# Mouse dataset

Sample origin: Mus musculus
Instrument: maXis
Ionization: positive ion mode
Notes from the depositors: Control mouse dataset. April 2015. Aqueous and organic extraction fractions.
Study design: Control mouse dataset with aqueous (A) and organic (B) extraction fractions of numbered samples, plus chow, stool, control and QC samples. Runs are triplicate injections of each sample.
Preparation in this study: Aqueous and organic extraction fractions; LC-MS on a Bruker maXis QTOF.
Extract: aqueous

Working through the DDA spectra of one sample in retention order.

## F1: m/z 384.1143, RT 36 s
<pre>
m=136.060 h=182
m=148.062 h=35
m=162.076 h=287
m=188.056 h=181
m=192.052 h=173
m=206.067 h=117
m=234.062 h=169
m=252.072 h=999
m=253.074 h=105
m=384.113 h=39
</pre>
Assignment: [M+H]+, C14H17N5O8, O=C(O)CC(Nc1ncnc2c1ncn2C1OC(CO)C(O)C1O)C(=O)O, S-N6-succinyladenosine [level 2] No standard was run, so an isomer is possible. Belongs to Purine nucleosides.
Fragment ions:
  384.113 precursor
  252.072 C9H10N5O4+ (piece *n1cnc2c(NC(CC(=O)O)C(=O)O)ncnc21)
  234.062 C9H8N5O3+
  206.067 C8H8N5O2+
  192.052 C7H6N5O2+
  188.056 C8H6N5O+
  148.062 C6H6N5+

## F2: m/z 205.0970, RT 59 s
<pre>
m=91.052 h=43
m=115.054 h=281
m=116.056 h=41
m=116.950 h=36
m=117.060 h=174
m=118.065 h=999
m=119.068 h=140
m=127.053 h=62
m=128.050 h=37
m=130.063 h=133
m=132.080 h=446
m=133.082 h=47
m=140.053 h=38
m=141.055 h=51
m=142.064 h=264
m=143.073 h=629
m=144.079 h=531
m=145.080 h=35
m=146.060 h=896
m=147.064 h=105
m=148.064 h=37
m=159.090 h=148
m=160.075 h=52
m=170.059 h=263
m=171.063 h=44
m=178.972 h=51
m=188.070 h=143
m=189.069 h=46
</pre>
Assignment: Level 2: Tryptophan | C11H12N2O2 | [M+H]+ | c1ccc2[nH]cc(CC(N)C(=O)O)c2c1. Belongs to Organoheterocyclic compounds > Indoles and derivatives.
Fragment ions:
  188.070 C11H10NO2+ loss of NH3
  170.059 C11H8NO+ loss of H2O + NH3
  146.060 C9H8NO+ loss of C2H5NO
  144.079 C10H10N+ loss of CH3NO2
  143.073 C10H9N+•
  142.064 C10H8N+ loss of CH5NO2
  132.080 C9H10N+ (piece *Cc1c[nH]c2ccccc12)
  127.053 C10H7+ loss of CH6N2O2
  118.065 C8H8N+ (piece *c1c[nH]c2ccccc12)
  115.054 C9H7+ loss of C2H6N2O2

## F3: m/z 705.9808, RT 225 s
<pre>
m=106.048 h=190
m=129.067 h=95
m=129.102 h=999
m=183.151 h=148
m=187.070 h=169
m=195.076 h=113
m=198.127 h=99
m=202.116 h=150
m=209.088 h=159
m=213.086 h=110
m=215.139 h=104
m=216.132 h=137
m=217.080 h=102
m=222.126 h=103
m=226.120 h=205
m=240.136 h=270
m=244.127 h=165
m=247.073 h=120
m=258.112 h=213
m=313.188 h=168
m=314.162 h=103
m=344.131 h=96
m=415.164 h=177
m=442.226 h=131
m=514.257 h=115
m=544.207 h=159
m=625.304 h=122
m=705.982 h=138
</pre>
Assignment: Unknown.

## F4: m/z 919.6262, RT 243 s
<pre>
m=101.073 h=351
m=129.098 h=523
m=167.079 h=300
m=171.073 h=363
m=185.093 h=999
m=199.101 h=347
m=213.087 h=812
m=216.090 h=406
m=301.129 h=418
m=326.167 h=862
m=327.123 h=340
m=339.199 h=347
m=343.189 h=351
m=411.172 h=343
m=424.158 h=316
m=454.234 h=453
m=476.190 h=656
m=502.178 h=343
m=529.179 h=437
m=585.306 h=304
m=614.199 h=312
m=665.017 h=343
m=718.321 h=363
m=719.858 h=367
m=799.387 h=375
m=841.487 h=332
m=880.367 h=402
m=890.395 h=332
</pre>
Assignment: No annotation.

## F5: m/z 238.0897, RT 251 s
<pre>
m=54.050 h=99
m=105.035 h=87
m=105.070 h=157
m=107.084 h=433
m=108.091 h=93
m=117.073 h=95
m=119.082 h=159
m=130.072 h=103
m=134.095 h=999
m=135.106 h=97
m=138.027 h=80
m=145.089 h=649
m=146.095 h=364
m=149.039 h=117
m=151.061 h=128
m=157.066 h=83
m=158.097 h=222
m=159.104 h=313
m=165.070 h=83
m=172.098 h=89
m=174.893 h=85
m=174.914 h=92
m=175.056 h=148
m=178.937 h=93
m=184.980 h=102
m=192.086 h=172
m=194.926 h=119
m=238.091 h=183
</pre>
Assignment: C12H16NO2S+; most likely C12H15NO2S as [M+H]+. No structure assigned. Likely class: Carboxylic acids and derivatives. Confidence 0.91.
Candidates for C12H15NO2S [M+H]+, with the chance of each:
  2-(3,4-dimethylphenyl)-1,3-thiazolidine-4-carboxylic acid, Cc1ccc(C2NC(C(=O)O)CS2)cc1C, p=0.15
  2-(3,5-dimethylphenyl)-1,3-thiazolidine-4-carboxylic acid, Cc1cc(C)cc(C2NC(C(=O)O)CS2)c1, p=0.15
  none of these, p=0.70
Fragment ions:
  238.091 precursor
  175.056 C11H11S+ loss of CH5NO2
  159.104 C11H13N+•
  158.097 C11H12N+ loss of CH4O2S
  157.066 C8H13OS+ loss of C4H3NO
  151.061 C8H9NO2+•
  146.095 C10H12N+ loss of C2H4O2S
  145.089 C10H11N+•
  134.095 C9H12N+
  117.073 C6H13S+
  107.084 C8H11+
  105.070 C8H9+

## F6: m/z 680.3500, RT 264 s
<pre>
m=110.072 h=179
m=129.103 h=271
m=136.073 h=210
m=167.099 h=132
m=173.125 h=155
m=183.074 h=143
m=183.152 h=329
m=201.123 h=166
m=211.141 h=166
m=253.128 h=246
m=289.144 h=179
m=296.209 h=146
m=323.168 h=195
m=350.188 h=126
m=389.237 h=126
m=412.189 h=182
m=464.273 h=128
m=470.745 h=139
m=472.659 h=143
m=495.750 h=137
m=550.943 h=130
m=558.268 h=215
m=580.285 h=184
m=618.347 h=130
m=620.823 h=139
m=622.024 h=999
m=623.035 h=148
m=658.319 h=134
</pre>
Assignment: No annotation.

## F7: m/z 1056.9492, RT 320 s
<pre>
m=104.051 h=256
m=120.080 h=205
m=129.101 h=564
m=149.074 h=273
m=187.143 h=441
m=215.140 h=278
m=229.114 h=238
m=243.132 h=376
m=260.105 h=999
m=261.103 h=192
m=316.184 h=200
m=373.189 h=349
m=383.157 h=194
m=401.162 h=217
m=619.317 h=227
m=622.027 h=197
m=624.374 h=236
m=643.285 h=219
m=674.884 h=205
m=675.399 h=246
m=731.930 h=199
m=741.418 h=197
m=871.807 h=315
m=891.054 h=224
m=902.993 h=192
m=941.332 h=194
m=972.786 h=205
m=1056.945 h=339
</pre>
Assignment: Unassigned.

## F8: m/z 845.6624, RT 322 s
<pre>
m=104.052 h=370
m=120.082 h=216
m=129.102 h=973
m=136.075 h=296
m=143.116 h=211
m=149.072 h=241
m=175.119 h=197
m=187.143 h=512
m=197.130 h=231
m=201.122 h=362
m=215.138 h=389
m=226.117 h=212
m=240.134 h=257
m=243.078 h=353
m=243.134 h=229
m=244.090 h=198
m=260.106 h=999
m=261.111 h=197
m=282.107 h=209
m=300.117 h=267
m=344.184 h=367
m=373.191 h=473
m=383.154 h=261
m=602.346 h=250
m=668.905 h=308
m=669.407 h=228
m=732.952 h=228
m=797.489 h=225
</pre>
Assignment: Not annotated.

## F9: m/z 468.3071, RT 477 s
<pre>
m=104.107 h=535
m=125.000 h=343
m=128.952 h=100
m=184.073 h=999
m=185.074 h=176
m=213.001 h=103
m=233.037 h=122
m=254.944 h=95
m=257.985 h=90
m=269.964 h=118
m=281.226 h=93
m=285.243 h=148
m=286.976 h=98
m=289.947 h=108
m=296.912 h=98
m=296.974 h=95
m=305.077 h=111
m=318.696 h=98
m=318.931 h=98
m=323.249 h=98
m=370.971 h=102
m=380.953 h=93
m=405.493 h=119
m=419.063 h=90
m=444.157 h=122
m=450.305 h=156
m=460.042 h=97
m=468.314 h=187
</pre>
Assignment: Fragments are those of a lysophosphatidylcholine. Mass fits LPC 14:0, C22H46NO7P, as [M+H]+.
Fragment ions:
  285.243 C17H33O3+
  184.073 C5H15NO4P+
  125.000 C2H6O4P+
  104.107 C5H14NO+

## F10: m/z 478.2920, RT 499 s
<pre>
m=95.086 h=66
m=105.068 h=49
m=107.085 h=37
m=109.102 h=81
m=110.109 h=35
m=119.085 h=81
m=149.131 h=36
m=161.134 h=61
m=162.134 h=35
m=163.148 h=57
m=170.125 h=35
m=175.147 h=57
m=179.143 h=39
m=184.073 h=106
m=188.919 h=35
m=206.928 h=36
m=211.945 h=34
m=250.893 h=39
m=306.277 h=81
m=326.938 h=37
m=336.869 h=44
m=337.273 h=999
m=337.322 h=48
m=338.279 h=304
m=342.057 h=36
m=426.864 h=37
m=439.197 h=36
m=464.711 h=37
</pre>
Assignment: Ion formula C23H45NO7P+; adduct and structure open. Likely class: Glycerophospholipids. Confidence 0.99.
Fragment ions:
  337.273 C21H37O3+
  306.277 C20H36NO+
  184.073 C5H15NO4P+
  175.147 C13H19+
  163.148 C12H19+
  119.085 C9H11+
  109.102 C8H13+
  95.086 C7H11+

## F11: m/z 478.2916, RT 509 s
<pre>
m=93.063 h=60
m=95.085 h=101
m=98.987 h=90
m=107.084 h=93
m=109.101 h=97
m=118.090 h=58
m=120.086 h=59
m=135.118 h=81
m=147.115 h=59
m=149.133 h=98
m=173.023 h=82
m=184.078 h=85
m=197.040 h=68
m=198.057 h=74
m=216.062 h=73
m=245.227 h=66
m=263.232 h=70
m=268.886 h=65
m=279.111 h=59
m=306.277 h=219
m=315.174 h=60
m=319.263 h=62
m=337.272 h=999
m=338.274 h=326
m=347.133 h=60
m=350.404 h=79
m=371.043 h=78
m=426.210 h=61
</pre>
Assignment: Ion formula C23H45NO7P+; adduct and structure open. Confidence 0.99.
Fragment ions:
  337.272 C21H37O3+
  319.263 C21H35O2+
  306.277 C20H36NO+
  245.227 C18H29+
  216.062 C5H15NO6P+
  149.133 C11H17+
  109.101 C8H13+
  107.084 C8H11+
  95.085 C7H11+

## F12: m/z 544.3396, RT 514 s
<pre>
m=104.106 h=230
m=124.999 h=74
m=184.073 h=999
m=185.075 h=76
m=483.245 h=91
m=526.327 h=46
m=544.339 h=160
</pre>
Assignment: lysophosphatidylcholine; LPC 20:4; C28H50NO7P; [M+H]+.
Fragment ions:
  544.339 precursor
  526.327 C28H49NO6P+ loss of H2O
  184.073 C5H15NO4P+
  124.999 C2H6O4P+
  104.106 C5H14NO+

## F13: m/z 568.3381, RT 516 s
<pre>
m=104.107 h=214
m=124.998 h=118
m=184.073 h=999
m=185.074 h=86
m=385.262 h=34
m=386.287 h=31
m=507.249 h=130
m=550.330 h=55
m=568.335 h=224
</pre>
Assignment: [M+H]+ of LPC 22:6, C30H50NO7P (rule-based lipid annotation).
Fragment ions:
  568.335 precursor
  550.330 C30H49NO6P+ loss of H2O
  184.073 C5H15NO4P+
  124.998 C2H6O4P+
  104.107 C5H14NO+

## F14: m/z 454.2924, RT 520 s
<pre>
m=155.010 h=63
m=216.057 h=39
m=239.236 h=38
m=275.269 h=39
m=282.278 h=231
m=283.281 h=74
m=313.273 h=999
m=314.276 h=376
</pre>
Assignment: lysophosphatidylethanolamine; LPE 16:0; C21H44NO7P; [M+H]+.
Fragment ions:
  313.273 C19H37O3+
  282.278 C18H36NO+
  155.010 C3H8O5P+

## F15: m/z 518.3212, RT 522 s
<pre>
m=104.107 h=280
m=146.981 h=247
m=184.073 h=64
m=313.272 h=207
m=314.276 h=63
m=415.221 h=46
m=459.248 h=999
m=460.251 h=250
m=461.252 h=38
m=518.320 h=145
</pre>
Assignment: Lipid LPC 16:0 (C24H50NO7P, [M+Na]+); chains and positions are not fixed. Confidence 0.96.
Fragment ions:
  518.320 precursor
  459.248 C21H41NaO7P+ loss of C3H9N
  415.221 C19H37NaO6P+
  313.272 C19H37O3+
  146.981 C2H5NaO4P+
  104.107 C5H14NO+

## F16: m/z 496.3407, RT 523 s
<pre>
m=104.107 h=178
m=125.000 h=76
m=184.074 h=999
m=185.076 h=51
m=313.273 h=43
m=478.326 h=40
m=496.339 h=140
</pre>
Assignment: Lipid: LPC 16:0 (C24H50NO7P, [M+H]+). The spectrum gives chain length, not branching or attachment site.
Fragment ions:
  496.339 precursor
  313.273 C19H37O3+
  184.074 C12H10NO+
  125.000 C2H6O4P+
  104.107 C5H14NO+

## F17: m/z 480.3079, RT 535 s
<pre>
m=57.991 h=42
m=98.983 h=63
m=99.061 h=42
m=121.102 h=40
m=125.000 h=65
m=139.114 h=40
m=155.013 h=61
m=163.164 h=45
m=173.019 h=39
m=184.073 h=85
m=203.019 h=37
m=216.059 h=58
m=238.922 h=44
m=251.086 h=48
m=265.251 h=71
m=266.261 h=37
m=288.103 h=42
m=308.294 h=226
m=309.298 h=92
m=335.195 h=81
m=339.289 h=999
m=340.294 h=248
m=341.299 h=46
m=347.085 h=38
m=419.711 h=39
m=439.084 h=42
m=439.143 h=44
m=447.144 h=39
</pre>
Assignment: Ion formula C23H47NO7P+; adduct and structure open. Likely class: Glycerophospholipids. Confidence 1.00.
Fragment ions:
  339.289 C21H39O3+
  335.195 C16H32O5P+
  308.294 C20H38NO+
  265.251 C18H33O+
  184.073 C5H15NO4P+
  125.000 C2H6O4P+
  121.102 C9H13+
  98.983 H4O4P+

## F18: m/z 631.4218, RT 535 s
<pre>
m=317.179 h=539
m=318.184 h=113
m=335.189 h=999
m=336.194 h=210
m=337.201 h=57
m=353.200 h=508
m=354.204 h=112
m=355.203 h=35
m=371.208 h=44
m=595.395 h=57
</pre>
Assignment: Not annotated.

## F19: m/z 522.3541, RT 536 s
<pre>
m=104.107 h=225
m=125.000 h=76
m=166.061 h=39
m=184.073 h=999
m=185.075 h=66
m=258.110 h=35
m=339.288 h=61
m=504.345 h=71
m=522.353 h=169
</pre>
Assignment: lysophosphatidylcholine; LPC 18:1; C26H52NO7P; [M+H]+.
Fragment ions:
  522.353 precursor
  504.345 C26H51NO6P+ loss of H2O
  339.288 C21H39O3+
  184.073 C5H15NO4P+
  125.000 C2H6O4P+
  104.107 C5H14NO+

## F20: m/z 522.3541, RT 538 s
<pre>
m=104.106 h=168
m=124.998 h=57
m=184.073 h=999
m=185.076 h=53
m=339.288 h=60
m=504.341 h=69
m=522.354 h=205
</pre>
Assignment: lysophosphatidylcholine; LPC 18:1; C26H52NO7P; [M+H]+.
Fragment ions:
  522.354 precursor
  504.341 C26H51NO6P+ loss of H2O
  339.288 C21H39O3+
  184.073 C5H15NO4P+
  124.998 C2H6O4P+
  104.106 C5H14NO+

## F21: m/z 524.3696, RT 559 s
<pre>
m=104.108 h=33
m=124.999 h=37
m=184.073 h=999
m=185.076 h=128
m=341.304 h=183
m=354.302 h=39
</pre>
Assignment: Ion formula C26H55NO7P+; adduct and structure open. Likely class: Glycerophospholipids. Confidence 1.00.
Fragment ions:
  341.304 C21H41O3+
  184.073 C5H15NO4P+

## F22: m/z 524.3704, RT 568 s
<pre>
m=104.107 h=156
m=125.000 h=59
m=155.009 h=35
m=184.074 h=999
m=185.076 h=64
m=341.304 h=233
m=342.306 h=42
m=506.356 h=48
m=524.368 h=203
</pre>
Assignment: [M+H]+ of LPC 18:0, C26H54NO7P (rule-based lipid annotation).
Fragment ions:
  524.368 precursor
  506.356 C26H53NO6P+ loss of H2O
  341.304 C21H41O3+
  184.074 C5H15NO4P+
  125.000 C2H6O4P+
  104.107 C5H14NO+
